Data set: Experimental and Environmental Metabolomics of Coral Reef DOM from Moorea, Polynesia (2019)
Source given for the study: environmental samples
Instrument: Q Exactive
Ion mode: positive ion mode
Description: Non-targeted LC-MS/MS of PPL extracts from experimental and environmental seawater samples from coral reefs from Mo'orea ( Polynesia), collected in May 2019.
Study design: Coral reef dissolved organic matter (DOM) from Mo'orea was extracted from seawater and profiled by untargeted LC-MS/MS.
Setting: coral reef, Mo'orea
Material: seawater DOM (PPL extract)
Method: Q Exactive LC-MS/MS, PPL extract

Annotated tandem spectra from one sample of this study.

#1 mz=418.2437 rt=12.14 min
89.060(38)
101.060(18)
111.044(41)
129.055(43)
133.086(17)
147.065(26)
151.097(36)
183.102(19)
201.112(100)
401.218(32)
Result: Ion formula C20H36NO8+; adduct and structure open.
Fragment ions: 89.060 C4H9O2+; 101.060 C5H9O2+; 111.044 C6H7O2+; 129.055 C6H9O3+; 133.086 C6H13O3+; 147.065 C6H11O4+; 151.097 C6H15O4+; 183.102 C10H15O3+; 201.112 C10H17O4+; 401.218 C20H33O8+ (NH3 lost)

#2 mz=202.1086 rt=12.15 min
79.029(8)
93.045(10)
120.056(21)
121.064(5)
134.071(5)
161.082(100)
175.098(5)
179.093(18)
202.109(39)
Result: Ion formula C10H12N5+; adduct and structure open.
Fragment ions: 79.029 C4H3N2+ (C6H9N3 lost); 93.045 C5H5N2+ (C5H7N3 lost); 120.056 C6H6N3+ (C4H6N2 lost); 134.071 C7H8N3+ (C3H4N2 lost); 161.082 C8H9N4+ (C2H3N lost); 175.098 C9H11N4+ (HCN lost); 202.109 C10H12N5+ (precursor)

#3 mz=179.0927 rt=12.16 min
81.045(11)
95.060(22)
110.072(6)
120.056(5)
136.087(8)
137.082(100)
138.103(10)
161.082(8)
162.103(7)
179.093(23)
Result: Ion formula C8H11N4O+; adduct and structure open.
Fragment ions: 81.045 C4H5N2+ (C4H6N2O lost); 95.060 C5H7N2+ (C3H4N2O lost); 110.072 C5H8N3+ (C3H3NO lost); 120.056 C6H6N3+ (C2H5NO lost); 136.087 C7H10N3+ (HNCO lost); 137.082 C6H9N4+ (C2H2O lost); 161.082 C8H9N4+ (H2O lost); 179.093 C8H11N4O+ (precursor)

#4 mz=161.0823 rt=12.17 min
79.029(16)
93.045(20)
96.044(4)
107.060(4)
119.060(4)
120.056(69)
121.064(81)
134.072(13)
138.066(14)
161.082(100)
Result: Ion formula C8H9N4+; adduct and structure open.
Fragment ions: 79.029 C4H3N2+ (C4H6N2 lost); 93.045 C5H5N2+ (C3H4N2 lost); 107.060 C6H7N2+ (C2H2N2 lost); 119.060 C7H7N2+ (CH2N2 lost); 120.056 C6H6N3+ (C2H3N lost); 121.064 C6H7N3+•; 134.072 C7H8N3+ (HCN lost); 161.082 C8H9N4+ (precursor)

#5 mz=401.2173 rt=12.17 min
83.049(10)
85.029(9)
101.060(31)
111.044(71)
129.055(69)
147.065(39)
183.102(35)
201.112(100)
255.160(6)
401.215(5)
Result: Ion formula C20H33O8+; adduct and structure open.
Fragment ions: 83.049 C5H7O+; 85.029 C4H5O2+; 101.060 C5H9O2+; 111.044 C6H7O2+; 129.055 C6H9O3+; 147.065 C6H11O4+; 183.102 C10H15O3+; 201.112 C10H17O4+; 255.160 C14H23O4+ (C6H10O4 lost); 401.215 C20H33O8+ (precursor)

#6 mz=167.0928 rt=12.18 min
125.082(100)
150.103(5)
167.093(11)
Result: Likely formula C7H10N4O ([M+H]+, ion C7H11N4O+). Likely class: Organonitrogen compounds.
Fragment ions: 125.082 C5H9N4+ (C2H2O lost); 167.093 C7H11N4O+ (precursor)
Possible structures for C7H10N4O [M+H]+ (probability): CC(=O)Nc1nc(C)nc(C)n1 (in silico): 6%; CC(=O)Nc1nnc(C)c(C)n1 (in silico): 5%; N-[6-(methylamino)pyrimidin-4-yl]acetamide, CNc1cc(NC(C)=O)ncn1: 4%; something else: 85%

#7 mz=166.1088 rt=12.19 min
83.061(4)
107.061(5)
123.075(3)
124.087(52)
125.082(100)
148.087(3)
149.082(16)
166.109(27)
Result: Ion formula C7H12N5+; adduct and structure open.
Fragment ions: 107.061 C6H7N2+ (CH5N3 lost); 124.087 C6H10N3+ (CH2N2 lost); 125.082 C5H9N4+ (C2H3N lost); 149.082 C7H9N4+ (NH3 lost); 166.109 C7H12N5+ (precursor)

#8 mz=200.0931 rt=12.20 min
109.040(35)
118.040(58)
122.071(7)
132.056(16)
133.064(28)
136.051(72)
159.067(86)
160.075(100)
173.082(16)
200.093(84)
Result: Ion formula C10H10N5+; adduct and structure open.
Fragment ions: 118.040 C6H4N3+ (C4H6N2 lost); 122.071 C6H8N3+ (C4H2N2 lost); 132.056 C7H6N3+ (C3H4N2 lost); 133.064 C7H7N3+•; 159.067 C8H7N4+ (C2H3N lost); 160.075 C8H8N4+•; 173.082 C9H9N4+ (HCN lost); 200.093 C10H10N5+ (precursor)
